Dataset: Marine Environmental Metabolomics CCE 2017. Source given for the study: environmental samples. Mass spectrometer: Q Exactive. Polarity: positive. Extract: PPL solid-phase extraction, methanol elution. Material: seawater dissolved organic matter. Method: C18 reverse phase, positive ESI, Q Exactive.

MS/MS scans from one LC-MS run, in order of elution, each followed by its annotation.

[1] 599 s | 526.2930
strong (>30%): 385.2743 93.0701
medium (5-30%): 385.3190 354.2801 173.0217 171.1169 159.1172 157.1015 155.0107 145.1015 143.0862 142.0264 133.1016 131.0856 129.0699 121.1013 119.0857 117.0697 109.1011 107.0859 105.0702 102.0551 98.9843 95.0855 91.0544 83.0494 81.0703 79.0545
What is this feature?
lysophosphatidylethanolamine; LPE 22:6; C27H44NO7P; [M+H]+.
Assigned peaks: 79.0545: C6H7+; 81.0703: C6H9+; 83.0494: C5H7O+; 91.0544: C7H7+; 93.0701: C7H9+; 95.0855: C7H11+; 98.9843: H4O4P+; 102.0551: C4H8NO2+; 105.0702: C8H9+; 107.0859: C8H11+; 109.1011: C8H13+; 117.0697: C9H9+; 119.0857: C9H11+; 121.1013: C9H13+; 129.0699: C10H9+; 131.0856: C10H11+; 133.1016: C10H13+; 142.0264: C2H9NO4P+; 143.0862: C11H11+; 145.1015: C11H13+; 155.0107: C3H8O5P+; 157.1015: C12H13+; 159.1172: C12H15+; 171.1169: C13H15+; 173.0217: C3H10O6P+; 354.2801: C24H36NO+; 385.2743: C25H37O3+

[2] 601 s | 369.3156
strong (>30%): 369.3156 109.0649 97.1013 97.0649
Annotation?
Composition C26H41O+; not identified further. Likely class: Steroids and steroid derivatives.
Assigned peaks: 97.0649: C6H9O+; 97.1013: C7H13+; 109.0649: C7H9O+; 369.3156: precursor

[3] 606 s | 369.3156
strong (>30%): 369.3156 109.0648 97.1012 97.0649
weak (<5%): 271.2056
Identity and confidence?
Composition C26H41O+; not identified further.
Assigned peaks: 97.0649: C6H9O+; 97.1012: C7H13+; 109.0648: C7H9O+; 271.2056: C19H27O+ (C7H14 lost); 369.3156: precursor

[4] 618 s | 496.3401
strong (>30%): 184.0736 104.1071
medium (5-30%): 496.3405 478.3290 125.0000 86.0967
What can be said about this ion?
Fragments are those of a lysophosphatidylcholine. Mass fits LPC 16:0, C24H50NO7P, as [M+H]+.
Assigned peaks: 86.0967: C5H12N+; 104.1071: C5H14NO+; 125.0000: C2H6O4P+; 184.0736: C5H15NO4P+; 478.3290: C24H49NO6P+ (H2O lost); 496.3405: precursor

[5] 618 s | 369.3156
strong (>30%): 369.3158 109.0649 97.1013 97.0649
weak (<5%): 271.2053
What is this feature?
C26H41O+; most likely C26H40O as [M+H]+. No structure assigned. Likely class: Steroids and steroid derivatives.
Possible structures for C26H40O [M+H]+ (probability): 32% 26,27-Dinorergosta-4,22-dien-3-one, CC(C)C=CC(C)C1CCC2C3CCC4=CC(=O)CCC4(C)C3CCC12C; 6% C=CCCCC(C)C1CCC2C3CCC4=CC(=O)CCC4(C)C3CCC12C; 62% not listed
Assigned peaks: 97.0649: C6H9O+; 97.1013: C7H13+; 109.0649: C7H9O+; 271.2053: C19H27O+ (C7H14 lost); 369.3158: precursor

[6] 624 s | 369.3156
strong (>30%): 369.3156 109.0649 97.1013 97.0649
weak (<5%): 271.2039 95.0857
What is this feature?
Composition C26H41O+; not identified further. Likely class: Steroids and steroid derivatives.
Assigned peaks: 95.0857: C7H11+; 97.0649: C6H9O+; 97.1013: C7H13+; 109.0649: C7H9O+; 369.3156: precursor

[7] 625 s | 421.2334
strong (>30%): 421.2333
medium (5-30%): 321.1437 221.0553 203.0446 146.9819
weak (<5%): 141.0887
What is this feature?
C18H39NaO7P+; most likely C18H39O7P as [M+Na]+. No structure assigned. Likely class: Organic phosphoric acids and derivatives.
Possible structures for C18H39O7P [M+Na]+ (probability): 17% Tri(butoxyethyl)phosphate, CCCCOCCOP(=O)(OCCOCCCC)OCCOCCCC; 83% not listed
Assigned peaks: 141.0887: C6H14NaO2+; 146.9819: C2H5NaO4P+; 203.0446: C6H13NaO4P+; 221.0553: C6H15NaO5P+; 321.1437: C12H27NaO6P+; 421.2333: precursor

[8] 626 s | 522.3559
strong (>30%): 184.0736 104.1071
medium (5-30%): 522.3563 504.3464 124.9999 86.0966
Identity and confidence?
LPC 18:1, C26H52NO7P, [M+H]+; lysophosphatidylcholine by its class-specific fragments.
Assigned peaks: 86.0966: C5H12N+; 104.1071: C5H14NO+; 124.9999: C2H6O4P+; 184.0736: C5H15NO4P+; 504.3464: C26H51NO6P+ (H2O lost); 522.3563: precursor

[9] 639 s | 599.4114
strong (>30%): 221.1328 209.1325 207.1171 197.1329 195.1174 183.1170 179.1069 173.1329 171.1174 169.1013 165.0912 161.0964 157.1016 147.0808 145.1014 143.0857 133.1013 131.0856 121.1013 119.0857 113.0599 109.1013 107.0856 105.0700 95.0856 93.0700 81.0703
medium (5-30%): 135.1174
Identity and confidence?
Composition C40H55O4+; not identified further. Likely class: Prenol lipids.
Assigned peaks: 81.0703: C6H9+; 93.0700: C7H9+; 95.0856: C7H11+; 105.0700: C8H9+; 107.0856: C8H11+; 109.1013: C8H13+; 113.0599: C6H9O2+; 119.0857: C9H11+; 121.1013: C9H13+; 131.0856: C10H11+; 133.1013: C10H13+; 135.1174: C10H15+; 143.0857: C11H11+; 145.1014: C11H13+; 147.0808: C10H11O+; 157.1016: C12H13+; 161.0964: C11H13O+; 165.0912: C10H13O2+; 169.1013: C13H13+; 171.1174: C13H15+; 173.1329: C13H17+; 179.1069: C11H15O2+; 183.1170: C14H15+; 195.1174: C15H15+; 197.1329: C15H17+; 207.1171: C16H15+; 209.1325: C16H17+; 221.1328: C17H17+

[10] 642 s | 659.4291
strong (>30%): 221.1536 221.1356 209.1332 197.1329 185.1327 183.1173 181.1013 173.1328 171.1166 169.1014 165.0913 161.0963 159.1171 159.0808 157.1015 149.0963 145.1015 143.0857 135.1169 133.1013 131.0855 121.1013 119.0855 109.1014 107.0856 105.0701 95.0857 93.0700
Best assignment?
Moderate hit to Fucoxanthin, CC(=O)OC1CC(C)(C)C(=C=CC(C)=CC=CC(C)=CC=CC=C(C)C=CC=C(C)C(=O)CC23OC2(C)CC(O)CC3(C)C)C(C)(O)C1; C42H58O6 as [M+H]+. The formula is firmer than the structure.
Assigned peaks: 93.0700: C7H9+; 95.0857: C7H11+; 105.0701: C8H9+; 107.0856: C8H11+; 109.1014: C8H13+; 119.0855: C9H11+; 121.1013: C9H13+; 131.0855: C10H11+; 133.1013: C10H13+; 143.0857: C11H11+; 145.1015: C11H13+; 149.0963: C10H13O+; 157.1015: C12H13+; 159.0808: C11H11O+; 159.1171: C12H15+; 161.0963: C11H13O+; 165.0913: C10H13O2+; 169.1014: C13H13+; 171.1166: C13H15+; 173.1328: C13H17+; 181.1013: C14H13+; 183.1173: C14H15+; 185.1327: C14H17+; 197.1329: C15H17+; 209.1332: C16H17+

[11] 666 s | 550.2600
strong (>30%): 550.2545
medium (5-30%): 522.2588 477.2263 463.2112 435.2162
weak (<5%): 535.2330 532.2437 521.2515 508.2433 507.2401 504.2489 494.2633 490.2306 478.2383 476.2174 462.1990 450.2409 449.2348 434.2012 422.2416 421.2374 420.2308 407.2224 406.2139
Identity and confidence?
No annotation.

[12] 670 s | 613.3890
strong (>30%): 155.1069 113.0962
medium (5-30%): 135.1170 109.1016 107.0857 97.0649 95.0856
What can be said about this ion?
Tentative composition C40H53O5+.
Assigned peaks: 95.0856: C7H11+; 97.0649: C6H9O+; 107.0857: C8H11+; 109.1016: C8H13+; 113.0962: C7H13O+; 135.1170: C10H15+; 155.1069: C9H15O2+

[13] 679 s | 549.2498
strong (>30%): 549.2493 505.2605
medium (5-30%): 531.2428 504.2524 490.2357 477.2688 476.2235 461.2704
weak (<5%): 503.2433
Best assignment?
C33H33N4O4+; most likely C33H32N4O4 as [M+H]+. No structure assigned. Likely class: Tetrapyrroles and derivatives.
Possible structures for C33H32N4O4 [M+H]+ (probability): 14% CCC1=C(C)C2=NC1=CC1=NC3=C4C5=NC(=CC6=NC(=C2)C(CC)=C6C)C(C)C5CCC(=O)C4(O)OC(=O)C3=C1C (in silico); 86% not listed
Assigned peaks: 461.2704: C31H33N4+ (C2O4 lost); 476.2235: C32H30NO3+ (CH3N3O lost); 490.2357: C31H30N4O2+•; 503.2433: C32H31N4O2+ (CH2O2 lost); 505.2605: C32H33N4O2+ (CO2 lost); 549.2493: precursor

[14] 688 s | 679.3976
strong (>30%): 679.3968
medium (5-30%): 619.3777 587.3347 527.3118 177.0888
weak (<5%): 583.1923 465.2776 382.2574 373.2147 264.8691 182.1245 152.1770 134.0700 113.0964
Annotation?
C42H56NaO6+; most likely C42H56O6 as [M+Na]+. No structure assigned. Likely class: Prenol lipids.
Assigned peaks: 113.0964: C7H13O+; 177.0888: C9H14NaO2+; 373.2147: C24H30NaO2+; 527.3118: C33H44NaO4+; 587.3347: C35H48NaO6+ (C7H8 lost); 679.3968: precursor

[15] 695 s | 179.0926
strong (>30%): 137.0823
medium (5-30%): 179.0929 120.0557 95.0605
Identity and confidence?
C8H11N4O+; most likely C8H10N4O as [M+H]+. No structure assigned.
Assigned peaks: 95.0605: C5H7N2+ (C3H4N2O lost); 120.0557: C6H6N3+ (C2H5NO lost); 137.0823: C6H9N4+ (C2H2O lost); 179.0929: precursor

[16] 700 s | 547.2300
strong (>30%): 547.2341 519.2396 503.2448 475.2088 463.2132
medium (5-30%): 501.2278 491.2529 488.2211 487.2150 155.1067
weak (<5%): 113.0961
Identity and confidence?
No confident match or formula.

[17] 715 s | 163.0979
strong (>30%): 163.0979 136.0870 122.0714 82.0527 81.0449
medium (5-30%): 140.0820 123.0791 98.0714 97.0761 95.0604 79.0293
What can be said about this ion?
Composition C8H11N4+; not identified further.
Assigned peaks: 79.0293: C4H3N2+ (C4H8N2 lost); 81.0449: C4H5N2+ (C4H6N2 lost); 95.0604: C5H7N2+ (C3H4N2 lost); 97.0761: C5H9N2+ (C3H2N2 lost); 98.0714: C4H8N3+ (C4H3N lost); 122.0714: C6H8N3+ (C2H3N lost); 123.0791: C6H9N3+•; 136.0870: C7H10N3+ (HCN lost); 163.0979: precursor

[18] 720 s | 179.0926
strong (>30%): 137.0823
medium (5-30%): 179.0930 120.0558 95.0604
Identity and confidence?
Composition C8H11N4O+; not identified further.
Assigned peaks: 95.0604: C5H7N2+ (C3H4N2O lost); 120.0558: C6H6N3+ (C2H5NO lost); 137.0823: C6H9N4+ (C2H2O lost); 179.0930: precursor

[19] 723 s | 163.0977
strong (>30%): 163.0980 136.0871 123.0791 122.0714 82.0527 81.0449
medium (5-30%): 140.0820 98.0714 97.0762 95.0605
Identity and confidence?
Composition C8H11N4+; not identified further.
Assigned peaks: 81.0449: C4H5N2+ (C4H6N2 lost); 95.0605: C5H7N2+ (C3H4N2 lost); 97.0762: C5H9N2+ (C3H2N2 lost); 98.0714: C4H8N3+ (C4H3N lost); 122.0714: C6H8N3+ (C2H3N lost); 123.0791: C6H9N3+•; 136.0871: C7H10N3+ (HCN lost); 163.0980: precursor

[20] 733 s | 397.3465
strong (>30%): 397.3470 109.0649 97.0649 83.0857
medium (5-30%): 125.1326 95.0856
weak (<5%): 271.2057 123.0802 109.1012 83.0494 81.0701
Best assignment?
Composition C28H45O+; not identified further. Likely class: Steroids and steroid derivatives.
Assigned peaks: 81.0701: C6H9+; 83.0494: C5H7O+; 83.0857: C6H11+; 95.0856: C7H11+; 97.0649: C6H9O+; 109.0649: C7H9O+; 109.1012: C8H13+; 123.0802: C8H11O+; 125.1326: C9H17+; 271.2057: C19H27O+; 397.3470: precursor

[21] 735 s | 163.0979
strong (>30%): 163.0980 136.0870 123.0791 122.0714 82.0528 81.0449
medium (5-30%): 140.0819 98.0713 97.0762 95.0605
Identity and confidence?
Composition C8H11N4+; not identified further.
Assigned peaks: 81.0449: C4H5N2+ (C4H6N2 lost); 95.0605: C5H7N2+ (C3H4N2 lost); 97.0762: C5H9N2+ (C3H2N2 lost); 98.0713: C4H8N3+ (C4H3N lost); 122.0714: C6H8N3+ (C2H3N lost); 123.0791: C6H9N3+•; 136.0870: C7H10N3+ (HCN lost); 163.0980: precursor

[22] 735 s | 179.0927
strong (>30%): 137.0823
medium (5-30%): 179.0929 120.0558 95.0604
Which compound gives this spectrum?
Composition C8H11N4O+; not identified further.
Assigned peaks: 95.0604: C5H7N2+ (C3H4N2O lost); 120.0558: C6H6N3+ (C2H5NO lost); 137.0823: C6H9N4+ (C2H2O lost); 179.0929: precursor

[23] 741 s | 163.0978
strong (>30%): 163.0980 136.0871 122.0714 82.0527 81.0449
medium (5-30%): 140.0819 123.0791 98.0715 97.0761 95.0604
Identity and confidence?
Composition C8H11N4+; not identified further.
Assigned peaks: 81.0449: C4H5N2+ (C4H6N2 lost); 95.0604: C5H7N2+ (C3H4N2 lost); 97.0761: C5H9N2+ (C3H2N2 lost); 98.0715: C4H8N3+ (C4H3N lost); 122.0714: C6H8N3+ (C2H3N lost); 123.0791: C6H9N3+•; 136.0871: C7H10N3+ (HCN lost); 163.0980: precursor

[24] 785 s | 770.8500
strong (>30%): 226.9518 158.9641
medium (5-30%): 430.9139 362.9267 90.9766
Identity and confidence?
No confident match or formula.

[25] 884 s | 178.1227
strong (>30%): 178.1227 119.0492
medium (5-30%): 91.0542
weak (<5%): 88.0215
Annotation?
Composition C11H16NO+; not identified further.
Possible structures for C11H16NO [M]+ (probability): 51% trimethyl(phenacyl)azanium, C[N+](C)(C)CC(=O)c1ccccc1; 49% not listed
Assigned peaks: 91.0542: C7H7+ (C4H9NO lost); 119.0492: C8H7O+ (C3H9N lost); 178.1227: precursor
